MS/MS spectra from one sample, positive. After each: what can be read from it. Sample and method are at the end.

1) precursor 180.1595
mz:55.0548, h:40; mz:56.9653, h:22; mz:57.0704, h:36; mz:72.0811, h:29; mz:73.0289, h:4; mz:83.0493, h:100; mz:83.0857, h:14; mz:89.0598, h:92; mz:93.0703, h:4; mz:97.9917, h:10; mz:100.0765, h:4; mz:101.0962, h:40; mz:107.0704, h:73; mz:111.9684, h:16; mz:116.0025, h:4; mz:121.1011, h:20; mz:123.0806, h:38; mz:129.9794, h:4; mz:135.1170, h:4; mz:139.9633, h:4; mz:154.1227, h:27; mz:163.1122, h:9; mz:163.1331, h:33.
Ion formula C8H22NO3+; adduct and structure open. Observed at 134 s.
Peaks:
- 55.0548 C4H7+ (loss of C4H15NO3)
- 57.0704 C4H9+ (loss of C4H13NO3)
- 72.0811 C4H10N+ (loss of C4H12O3)
- 73.0289 C3H5O2+ (loss of C5H17NO)
- 83.0493 C5H7O+ (loss of C3H15NO2)
- 83.0857 C6H11+ (loss of C2H11NO3)
- 89.0598 C4H9O2+ (loss of C4H13NO)
- 93.0703 C7H9+ (loss of CH13NO3)
- 100.0765 C5H10NO+ (loss of C3H12O2)
- 101.0962 C6H13O+ (loss of C2H9NO2)
- 107.0704 C4H11O3+ (loss of C4H11N)
- 163.1331 C8H19O3+ (loss of NH3)

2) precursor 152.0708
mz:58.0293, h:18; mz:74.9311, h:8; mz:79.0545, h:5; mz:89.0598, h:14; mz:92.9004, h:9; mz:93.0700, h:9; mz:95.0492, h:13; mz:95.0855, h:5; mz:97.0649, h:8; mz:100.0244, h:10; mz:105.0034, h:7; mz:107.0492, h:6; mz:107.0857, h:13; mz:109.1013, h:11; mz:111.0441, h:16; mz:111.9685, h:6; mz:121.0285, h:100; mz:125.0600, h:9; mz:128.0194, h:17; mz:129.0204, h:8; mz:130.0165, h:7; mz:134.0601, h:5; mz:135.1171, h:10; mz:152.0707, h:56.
C8H10NO2+; most likely C8H9NO2 as [M+H]+. No structure assigned. Class: Benzene and substituted derivatives. Observed at 45 s.
Peaks:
- 58.0293 C2H4NO+ (loss of C6H6O)
- 79.0545 C6H7+ (loss of C2H3NO2)
- 93.0700 C7H9+ (loss of CHNO2)
- 95.0492 C6H7O+ (loss of C2H3NO)
- 97.0649 C6H9O+ (loss of C2HNO)
- 107.0492 C7H7O+ (loss of CH3NO)
- 111.0441 C6H7O2+ (loss of C2H3N)
- 121.0285 C7H5O2+ (loss of CH5N)
- 125.0600 C7H9O2+ (loss of HCN)
- 134.0601 C8H8NO+ (loss of H2O)
- 152.0707 precursor

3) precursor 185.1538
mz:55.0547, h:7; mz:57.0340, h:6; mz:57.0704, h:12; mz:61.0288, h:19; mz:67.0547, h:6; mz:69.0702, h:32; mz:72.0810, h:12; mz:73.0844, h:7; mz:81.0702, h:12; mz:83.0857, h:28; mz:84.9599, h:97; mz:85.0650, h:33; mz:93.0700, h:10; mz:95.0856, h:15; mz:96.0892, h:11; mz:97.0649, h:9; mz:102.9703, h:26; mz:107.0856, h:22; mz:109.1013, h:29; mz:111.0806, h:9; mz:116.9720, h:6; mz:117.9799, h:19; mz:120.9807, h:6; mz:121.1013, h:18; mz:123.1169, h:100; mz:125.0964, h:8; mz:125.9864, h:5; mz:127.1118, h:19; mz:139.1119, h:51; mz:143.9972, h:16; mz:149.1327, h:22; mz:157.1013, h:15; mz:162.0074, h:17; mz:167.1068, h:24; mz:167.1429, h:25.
C11H21O2+; most likely C11H20O2 as [M+H]+. No structure assigned. Observed at 180 s.
Peaks:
- 55.0547 C4H7+ (loss of C7H14O2)
- 57.0340 C3H5O+ (loss of C8H16O)
- 57.0704 C4H9+ (loss of C7H12O2)
- 61.0288 C2H5O2+ (loss of C9H16)
- 67.0547 C5H7+ (loss of C6H14O2)
- 69.0702 C5H9+ (loss of C6H12O2)
- 81.0702 C6H9+ (loss of C5H12O2)
- 83.0857 C6H11+ (loss of C5H10O2)
- 85.0650 C5H9O+ (loss of C6H12O)
- 93.0700 C7H9+ (loss of C4H12O2)
- 95.0856 C7H11+ (loss of C4H10O2)
- 97.0649 C6H9O+ (loss of C5H12O)
- 107.0856 C8H11+ (loss of C3H10O2)
- 109.1013 C8H13+ (loss of C3H8O2)
- 111.0806 C7H11O+ (loss of C4H10O)
- 121.1013 C9H13+ (loss of C2H8O2)
- 123.1169 C9H15+ (loss of C2H6O2)
- 125.0964 C8H13O+ (loss of C3H8O)
- 127.1118 C8H15O+ (loss of C3H6O)
- 139.1119 C9H15O+ (loss of C2H6O)
- 149.1327 C11H17+ (loss of 2 H2O)
- 167.1429 C11H19O+ (loss of H2O)
Chance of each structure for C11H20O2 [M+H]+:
- delta-Undecalactone, CCCCCCC1CCCC(=O)O1 6%
- 1-(2-hydroxy-2,6,6-trimethylcyclohexyl)ethanone, CC(=O)C1C(C)(C)CCCC1(C)O 5%
- other 89%

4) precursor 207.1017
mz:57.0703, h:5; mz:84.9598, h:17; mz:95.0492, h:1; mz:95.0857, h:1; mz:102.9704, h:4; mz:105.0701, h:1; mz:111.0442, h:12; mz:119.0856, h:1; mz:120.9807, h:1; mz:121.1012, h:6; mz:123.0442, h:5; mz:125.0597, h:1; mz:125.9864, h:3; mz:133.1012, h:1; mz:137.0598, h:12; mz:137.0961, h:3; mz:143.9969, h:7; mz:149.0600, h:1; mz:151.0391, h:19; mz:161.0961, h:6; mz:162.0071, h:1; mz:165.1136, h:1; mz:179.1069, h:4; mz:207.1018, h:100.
Ion formula C12H15O3+; adduct and structure open. Observed at 154 s.
Peaks:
- 57.0703 C4H9+ (loss of C8H6O3)
- 95.0492 C6H7O+ (loss of C6H8O2)
- 95.0857 C7H11+ (loss of C5H4O3)
- 105.0701 C8H9+ (loss of C4H6O3)
- 111.0442 C6H7O2+ (loss of C6H8O)
- 119.0856 C9H11+ (loss of C3H4O3)
- 121.1012 C9H13+ (loss of C3H2O3)
- 123.0442 C7H7O2+ (loss of C5H8O)
- 125.0597 C7H9O2+ (loss of C5H6O)
- 133.1012 C10H13+ (loss of C2H2O3)
- 137.0598 C8H9O2+ (loss of C4H6O)
- 137.0961 C9H13O+ (loss of C3H2O2)
- 149.0600 C9H9O2+ (loss of C3H6O)
- 151.0391 C8H7O3+ (loss of C4H8)
- 161.0961 C11H13O+ (loss of CH2O2)
- 179.1069 C11H15O2+ (loss of CO)
- 207.1018 precursor

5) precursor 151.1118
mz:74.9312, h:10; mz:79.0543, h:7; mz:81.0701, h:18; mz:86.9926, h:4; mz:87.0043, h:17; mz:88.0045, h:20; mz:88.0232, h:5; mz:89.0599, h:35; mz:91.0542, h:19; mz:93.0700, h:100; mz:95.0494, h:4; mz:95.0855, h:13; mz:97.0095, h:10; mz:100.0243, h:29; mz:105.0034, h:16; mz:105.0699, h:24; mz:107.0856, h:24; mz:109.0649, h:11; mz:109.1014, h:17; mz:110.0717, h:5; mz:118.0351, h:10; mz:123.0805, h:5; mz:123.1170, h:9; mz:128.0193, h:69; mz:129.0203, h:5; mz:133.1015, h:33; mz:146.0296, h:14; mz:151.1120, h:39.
Ion formula C10H15O+; adduct and structure open. Observed at 161 s.
Peaks:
- 79.0543 C6H7+ (loss of C4H8O)
- 81.0701 C6H9+ (loss of C4H6O)
- 91.0542 C7H7+ (loss of C3H8O)
- 93.0700 C7H9+ (loss of C3H6O)
- 95.0494 C6H7O+ (loss of C4H8)
- 95.0855 C7H11+ (loss of C3H4O)
- 105.0699 C8H9+ (loss of C2H6O)
- 107.0856 C8H11+ (loss of C2H4O)
- 109.0649 C7H9O+ (loss of C3H6)
- 109.1014 C8H13+ (loss of C2H2O)
- 123.0805 C8H11O+ (loss of C2H4)
- 123.1170 C9H15+ (loss of CO)
- 133.1015 C10H13+ (loss of H2O)
- 151.1120 precursor

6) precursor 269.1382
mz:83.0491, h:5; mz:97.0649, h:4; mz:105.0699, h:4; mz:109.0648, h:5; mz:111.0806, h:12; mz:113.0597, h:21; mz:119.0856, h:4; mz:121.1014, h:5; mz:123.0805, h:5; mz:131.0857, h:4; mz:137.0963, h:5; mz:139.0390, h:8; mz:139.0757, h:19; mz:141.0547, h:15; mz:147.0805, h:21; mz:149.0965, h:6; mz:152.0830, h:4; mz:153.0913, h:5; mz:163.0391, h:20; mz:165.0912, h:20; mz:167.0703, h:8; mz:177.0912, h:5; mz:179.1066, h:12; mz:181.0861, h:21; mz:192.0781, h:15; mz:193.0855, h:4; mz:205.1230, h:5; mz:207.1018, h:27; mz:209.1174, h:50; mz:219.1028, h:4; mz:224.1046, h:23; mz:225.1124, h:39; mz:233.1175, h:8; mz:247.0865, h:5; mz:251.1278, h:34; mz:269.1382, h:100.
Ion formula C14H21O5+; adduct and structure open. Observed at 146 s.
Peaks:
- 83.0491 C5H7O+ (loss of C9H14O4)
- 97.0649 C6H9O+ (loss of C8H12O4)
- 105.0699 C8H9+ (loss of C6H12O5)
- 109.0648 C7H9O+ (loss of C7H12O4)
- 111.0806 C7H11O+ (loss of C7H10O4)
- 113.0597 C6H9O2+ (loss of C8H12O3)
- 119.0856 C9H11+ (loss of C5H10O5)
- 121.1014 C9H13+ (loss of C5H8O5)
- 123.0805 C8H11O+ (loss of C6H10O4)
- 131.0857 C10H11+ (loss of C4H10O5)
- 137.0963 C9H13O+ (loss of C5H8O4)
- 139.0390 C7H7O3+ (loss of C7H14O2)
- 139.0757 C8H11O2+ (loss of C6H10O3)
- 141.0547 C7H9O3+ (loss of C7H12O2)
- 147.0805 C10H11O+ (loss of C4H10O4)
- 149.0965 C10H13O+ (loss of C4H8O4)
- 153.0913 C9H13O2+ (loss of C5H8O3)
- 165.0912 C10H13O2+ (loss of C4H8O3)
- 167.0703 C9H11O3+ (loss of C5H10O2)
- 177.0912 C11H13O2+ (loss of C3H8O3)
- 179.1066 C11H15O2+ (loss of C3H6O3)
- 181.0861 C10H13O3+ (loss of C4H8O2)
- 192.0781 C11H12O3+•
- 193.0855 C11H13O3+ (loss of C3H8O2)
- 205.1230 C13H17O2+ (loss of CH2O2 + H2O)
- 207.1018 C12H15O3+ (loss of C2H6O2)
- 209.1174 C12H17O3+ (loss of C2H4O2)
- 219.1028 C13H15O3+ (loss of CH6O2)
- 224.1046 C12H16O4+•
- 225.1124 C12H17O4+ (loss of C2H4O)
- 233.1175 C14H17O3+ (loss of 2 H2O)
- 251.1278 C14H19O4+ (loss of H2O)
- 269.1382 precursor

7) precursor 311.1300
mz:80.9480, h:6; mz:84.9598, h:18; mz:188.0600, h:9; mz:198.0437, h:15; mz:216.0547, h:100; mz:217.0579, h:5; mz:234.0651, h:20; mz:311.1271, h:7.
No annotation. Observed at 61 s.

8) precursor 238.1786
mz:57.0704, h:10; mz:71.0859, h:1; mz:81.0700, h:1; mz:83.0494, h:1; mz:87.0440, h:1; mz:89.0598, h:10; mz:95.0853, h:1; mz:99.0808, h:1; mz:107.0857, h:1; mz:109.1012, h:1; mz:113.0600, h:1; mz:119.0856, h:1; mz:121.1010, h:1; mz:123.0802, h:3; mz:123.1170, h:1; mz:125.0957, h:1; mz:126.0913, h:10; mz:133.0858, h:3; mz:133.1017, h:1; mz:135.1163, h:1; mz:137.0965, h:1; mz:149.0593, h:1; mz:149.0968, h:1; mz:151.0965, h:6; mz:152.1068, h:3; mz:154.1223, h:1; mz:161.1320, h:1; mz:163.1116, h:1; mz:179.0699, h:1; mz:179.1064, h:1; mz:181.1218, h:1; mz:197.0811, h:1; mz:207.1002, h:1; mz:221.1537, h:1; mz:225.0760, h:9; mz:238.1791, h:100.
Ion formula C12H25NNaO2+; adduct and structure open. This ion alone may not settle the call. Observed at 170 s.
Peaks:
- 57.0704 C4H9+ (loss of C8H16NNaO2)
- 71.0859 C5H11+ (loss of C7H14NNaO2)
- 81.0700 C6H9+ (loss of C6H16NNaO2)
- 83.0494 C5H7O+ (loss of C7H18NNaO)
- 87.0440 C4H7O2+ (loss of C8H18NNa)
- 95.0853 C7H11+ (loss of C5H14NNaO2)
- 99.0808 C6H11O+ (loss of C6H14NNaO)
- 107.0857 C8H11+ (loss of C4H14NNaO2)
- 109.1012 C8H13+ (loss of C4H12NNaO2)
- 113.0600 C6H9O2+ (loss of C6H16NNa)
- 119.0856 C9H11+ (loss of C3H14NNaO2)
- 121.1010 C9H13+ (loss of C3H12NNaO2)
- 123.0802 C8H11O+ (loss of C4H14NNaO)
- 123.1170 C9H15+ (loss of C3H10NNaO2)
- 125.0957 C8H13O+ (loss of C4H12NNaO)
- 126.0913 C7H12NO+ (loss of C5H13NaO)
- 133.1017 C10H13+ (loss of C2H12NNaO2)
- 135.1163 C10H15+ (loss of C2H10NNaO2)
- 137.0965 C9H13O+ (loss of C3H12NNaO)
- 154.1223 C9H16NO+ (loss of C3H9NaO)
- 161.1320 C12H17+ (loss of H8NNaO2)
- 238.1791 precursor

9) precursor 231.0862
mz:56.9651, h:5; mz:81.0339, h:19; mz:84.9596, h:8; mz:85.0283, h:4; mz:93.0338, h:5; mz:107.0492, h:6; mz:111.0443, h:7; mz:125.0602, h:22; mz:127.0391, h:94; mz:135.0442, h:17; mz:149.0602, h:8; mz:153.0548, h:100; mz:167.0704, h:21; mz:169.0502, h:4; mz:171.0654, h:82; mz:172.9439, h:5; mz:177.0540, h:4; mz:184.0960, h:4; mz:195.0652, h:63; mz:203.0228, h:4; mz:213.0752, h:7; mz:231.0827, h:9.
Ion formula C10H15O6+; adduct and structure open. Observed at 48 s.
Peaks:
- 81.0339 C5H5O+ (loss of C5H10O5)
- 85.0283 C4H5O2+ (loss of C6H10O4)
- 93.0338 C6H5O+ (loss of C4H10O5)
- 107.0492 C7H7O+ (loss of C3H8O5)
- 111.0443 C6H7O2+ (loss of C4H8O4)
- 125.0602 C7H9O2+ (loss of C3H6O4)
- 127.0391 C6H7O3+ (loss of C4H8O3)
- 135.0442 C8H7O2+ (loss of C2H8O4)
- 149.0602 C9H9O2+ (loss of CH6O4)
- 153.0548 C8H9O3+ (loss of C2H6O3)
- 167.0704 C9H11O3+ (loss of CH2O2 + H2O)
- 169.0502 C8H9O4+ (loss of C2H6O2)
- 171.0654 C8H11O4+ (loss of C2H4O2)
- 177.0540 C10H9O3+ (loss of 3 H2O)
- 195.0652 C10H11O4+ (loss of 2 H2O)
- 213.0752 C10H13O5+ (loss of H2O)

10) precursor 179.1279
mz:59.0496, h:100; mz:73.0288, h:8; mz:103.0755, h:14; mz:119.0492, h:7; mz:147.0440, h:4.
C8H19O4+; most likely C8H18O4 as [M+H]+. No structure assigned. Class: Organooxygen compounds. Observed at 67 s.
Peaks:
- 59.0496 C3H7O+ (loss of C5H12O3)
- 73.0288 C3H5O2+ (loss of C5H14O2)
- 103.0755 C5H11O2+ (loss of C3H8O2)
Chance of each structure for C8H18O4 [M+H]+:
- 2-(2-(2-ethoxyethoxy)ethoxy)ethanol, COCCOCCOCCOC 30%
- 1-[2-(2-hydroxypropoxy)ethoxy]propan-2-ol, CC(O)COCCOCC(C)O 4%
- other 66%

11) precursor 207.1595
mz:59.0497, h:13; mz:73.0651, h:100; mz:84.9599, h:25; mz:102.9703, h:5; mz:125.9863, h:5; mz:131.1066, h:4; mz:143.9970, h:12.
C10H23O4+; most likely C10H22O4 as [M+H]+. No structure assigned. Observed at 128 s.
Peaks:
- 59.0497 C3H7O+ (loss of C7H16O3)
- 73.0651 C4H9O+ (loss of C6H14O3)
- 131.1066 C7H15O2+ (loss of C3H8O2)
Chance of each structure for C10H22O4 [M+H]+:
- COCC(C)OCC(C)OCC(C)O 48%
- 2-[2-(2-methoxypropoxy)propoxy]propan-1-ol, COC(C)COC(C)COC(C)CO 11%
- 2-[1-(1-methoxypropan-2-yloxy)propan-2-yloxy]propan-1-ol, COCC(C)OCC(C)OC(C)CO 4%
- 1-[1-(2-methoxypropoxy)propan-2-yloxy]propan-2-ol, COC(C)COCC(C)OCC(C)O 4%
- other 33%

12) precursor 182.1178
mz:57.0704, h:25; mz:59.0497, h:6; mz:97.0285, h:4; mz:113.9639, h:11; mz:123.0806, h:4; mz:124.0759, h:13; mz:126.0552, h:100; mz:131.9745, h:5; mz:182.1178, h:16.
Ion formula C10H16NO2+; adduct and structure open. Observed at 115 s.
Peaks:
- 57.0704 C4H9+ (loss of C6H7NO2)
- 59.0497 C3H7O+ (loss of C7H9NO)
- 97.0285 C5H5O2+ (loss of C5H11N)
- 123.0806 C8H11O+ (loss of C2H5NO)
- 124.0759 C7H10NO+ (loss of C3H6O)
- 126.0552 C6H8NO2+ (loss of C4H8)
- 182.1178 precursor

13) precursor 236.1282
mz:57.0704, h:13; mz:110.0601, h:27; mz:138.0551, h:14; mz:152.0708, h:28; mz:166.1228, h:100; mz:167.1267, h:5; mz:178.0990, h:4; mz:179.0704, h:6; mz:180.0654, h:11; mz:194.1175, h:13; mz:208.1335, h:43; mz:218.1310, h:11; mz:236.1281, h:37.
C13H18NO3+; most likely C13H17NO3 as [M+H]+. No structure assigned. Class: Benzene and substituted derivatives. Observed at 195 s.
Peaks:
- 57.0704 C4H9+ (loss of C9H9NO3)
- 110.0601 C6H8NO+ (loss of C7H10O2)
- 138.0551 C7H8NO2+ (loss of C6H10O)
- 152.0708 C8H10NO2+ (loss of C5H8O)
- 166.1228 C10H16NO+ (loss of C3H2O2)
- 179.0704 C10H11O3+ (loss of C3H7N)
- 180.0654 C9H10NO3+ (loss of C4H8)
- 194.1175 C11H16NO2+ (loss of C2H2O)
- 208.1335 C12H18NO2+ (loss of CO)
- 236.1281 precursor
Chance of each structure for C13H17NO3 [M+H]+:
- N-(3-tert-butyl-5-formyl-4-hydroxyphenyl)acetamide, CC(=O)Nc1cc(C=O)c(O)c(C(C)(C)C)c1 11%
- (3-acetamido-5-tert-butylphenyl) formate, CC(=O)Nc1cc(OC=O)cc(C(C)(C)C)c1 5%
- other 84%

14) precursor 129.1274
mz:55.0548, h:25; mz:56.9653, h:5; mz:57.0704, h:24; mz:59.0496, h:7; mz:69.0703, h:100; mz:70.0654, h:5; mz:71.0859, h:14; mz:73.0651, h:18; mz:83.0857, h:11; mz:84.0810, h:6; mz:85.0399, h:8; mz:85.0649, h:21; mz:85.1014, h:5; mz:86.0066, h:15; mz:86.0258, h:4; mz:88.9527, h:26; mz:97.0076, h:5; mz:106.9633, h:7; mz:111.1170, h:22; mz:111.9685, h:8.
C8H17O+; most likely C8H16O as [M+H]+. No structure assigned. Observed at 138 s.
Peaks:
- 55.0548 C4H7+ (loss of C4H10O)
- 57.0704 C4H9+ (loss of C4H8O)
- 59.0496 C3H7O+ (loss of C5H10)
- 69.0703 C5H9+ (loss of C3H8O)
- 71.0859 C5H11+ (loss of C3H6O)
- 73.0651 C4H9O+ (loss of C4H8)
- 83.0857 C6H11+ (loss of C2H6O)
- 85.0649 C5H9O+ (loss of C3H8)
- 85.1014 C6H13+ (loss of C2H4O)
- 111.1170 C8H15+ (loss of H2O)

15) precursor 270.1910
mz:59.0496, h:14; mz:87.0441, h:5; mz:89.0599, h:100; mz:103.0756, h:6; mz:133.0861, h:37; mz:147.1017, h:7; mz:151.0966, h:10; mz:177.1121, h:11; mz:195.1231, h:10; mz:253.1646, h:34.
C11H28NO6+; most likely C11H24O6 as [M+NH4]+. No structure assigned. Class: Organooxygen compounds. Observed at 92 s.
Peaks:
- 59.0496 C3H7O+
- 87.0441 C4H7O2+ (loss of C7H21NO4)
- 89.0599 C4H9O2+ (loss of C7H19NO4)
- 103.0756 C5H11O2+ (loss of C6H17NO4)
- 133.0861 C6H13O3+ (loss of C5H15NO3)
- 147.1017 C7H15O3+ (loss of C4H13NO3)
- 151.0966 C6H15O4+ (loss of C5H13NO2)
- 177.1121 C8H17O4+ (loss of C3H11NO2)
- 195.1231 C8H19O5+ (loss of C3H9NO)
- 253.1646 C11H25O6+ (loss of NH3)
Chance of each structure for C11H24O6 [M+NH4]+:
- CC(CO)OCCOCCOCCOCCO (in silico) 10%
- CC(O)COCCOCCOCCOCCO 10%
- 2,5,8,11,14-Pentaoxahexadecan-16-ol, COCCOCCOCCOCCOCCO 7%
- other 73%

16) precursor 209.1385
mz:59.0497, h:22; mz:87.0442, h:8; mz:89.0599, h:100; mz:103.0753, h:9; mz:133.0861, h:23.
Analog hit: Tetraethyleneglycol monobutyl ether | CCCCOCCOCCOCCOCCO | [M+H]+ | delta -42.0470 | -C3H6. So [M+H]+ of C9H20O5. The scaffold is a hypothesis. Observed at 68 s.
Peaks:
- 59.0497 C3H7O+ (loss of C6H14O4)
- 87.0442 C4H7O2+ (loss of C5H14O3)
- 89.0599 C4H9O2+ (loss of C5H12O3)
- 103.0753 C5H11O2+ (loss of C4H10O3)
- 133.0861 C6H13O3+ (loss of C3H8O2)

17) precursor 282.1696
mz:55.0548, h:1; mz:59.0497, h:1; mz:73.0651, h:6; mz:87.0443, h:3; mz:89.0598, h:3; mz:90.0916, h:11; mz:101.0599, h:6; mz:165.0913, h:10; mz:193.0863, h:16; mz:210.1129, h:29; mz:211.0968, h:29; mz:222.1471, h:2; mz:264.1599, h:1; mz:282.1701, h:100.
Ion formula C15H24NO4+; adduct and structure open. Observed at 127 s.
Peaks:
- 55.0548 C4H7+
- 59.0497 C3H7O+
- 73.0651 C4H9O+
- 87.0443 C4H7O2+ (loss of C11H17NO2)
- 90.0916 C4H12NO+ (loss of C11H12O3)
- 101.0599 C5H9O2+ (loss of C10H15NO2)
- 165.0913 C10H13O2+ (loss of C5H11NO2)
- 193.0863 C11H13O3+ (loss of C4H11NO)
- 210.1129 C11H16NO3+ (loss of C4H8O)
- 211.0968 C11H15O4+ (loss of C4H9N)
- 264.1599 C15H22NO3+ (loss of H2O)
- 282.1701 precursor

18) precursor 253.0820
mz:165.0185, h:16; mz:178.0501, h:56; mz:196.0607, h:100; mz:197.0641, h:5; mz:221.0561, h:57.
Ion formula C11H13N2O5+; adduct and structure open. Class: Benzene and substituted derivatives. Observed at 110 s.
Peaks:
- 165.0185 C8H5O4+ (loss of C3H8N2O)
- 178.0501 C9H8NO3+ (loss of C2H5NO2)
- 196.0607 C9H10NO4+ (loss of C2H3NO)
- 221.0561 C10H9N2O4+ (loss of CH4O)

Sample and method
Source given for the study: environmental samples
Instrument: Q Exactive
Preparation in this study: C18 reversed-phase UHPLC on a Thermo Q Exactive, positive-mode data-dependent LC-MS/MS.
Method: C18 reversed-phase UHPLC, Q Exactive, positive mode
Dataset: EMP 500 Metabolomics
